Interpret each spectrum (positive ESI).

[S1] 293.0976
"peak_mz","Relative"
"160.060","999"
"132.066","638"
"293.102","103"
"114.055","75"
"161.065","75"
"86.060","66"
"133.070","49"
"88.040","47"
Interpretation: [M+H]+, C10H16N2O8, N(CCN(CC(=O)O)CC(=O)O)(CC(=O)O)CC(=O)O, EDTA [level 2]. It comes off at 182 s.
Peak assignments: 160.060 = C6H10NO4+ (*CCN(CC(=O)O)CC(=O)O); 132.066 = C5H10NO3+; 114.055 = C5H8NO2+; 88.040 = C3H6NO2+; 86.060 = C4H8NO+

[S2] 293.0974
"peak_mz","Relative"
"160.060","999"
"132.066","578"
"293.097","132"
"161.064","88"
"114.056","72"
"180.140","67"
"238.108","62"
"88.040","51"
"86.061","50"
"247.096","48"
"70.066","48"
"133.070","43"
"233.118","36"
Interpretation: [M+H]+ of EDTA (C10H16N2O8); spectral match. N(CCN(CC(=O)O)CC(=O)O)(CC(=O)O)CC(=O)O. (Organic acids and derivatives / Carboxylic acids and derivatives). It comes off at 193 s.
Peak assignments: 293.097 = C10H17N2O8+ precursor; 160.060 = C6H10NO4+ (*CCN(CC(=O)O)CC(=O)O); 132.066 = C5H10NO3+; 114.056 = C5H8NO2+; 88.040 = C3H6NO2+; 86.061 = C4H8NO+

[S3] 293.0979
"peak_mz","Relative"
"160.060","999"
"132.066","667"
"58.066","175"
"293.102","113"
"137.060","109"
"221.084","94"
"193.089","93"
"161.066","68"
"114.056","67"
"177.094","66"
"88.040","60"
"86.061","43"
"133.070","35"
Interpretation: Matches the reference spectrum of EDTA. Formula C10H16N2O8, ion [M+H]+, structure O=C(O)CN(CCN(CC(=O)O)CC(=O)O)CC(=O)O. It comes off at 205 s.
Peak assignments: 160.060 = C6H10NO4+ (*CCN(CC(=O)O)CC(=O)O); 132.066 = C5H10NO3+; 88.040 = C3H6NO2+; 86.061 = C4H8NO+

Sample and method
Sample origin: Homo sapiens
Mass spectrometer: Q Exactive
Preparation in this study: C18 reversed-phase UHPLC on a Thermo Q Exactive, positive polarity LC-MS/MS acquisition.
Run details: material: blood plasma; method: C18 RP-UHPLC, positive mode, Q Exactive
Data set: ONR HumanStudy
Keywords: Sleep
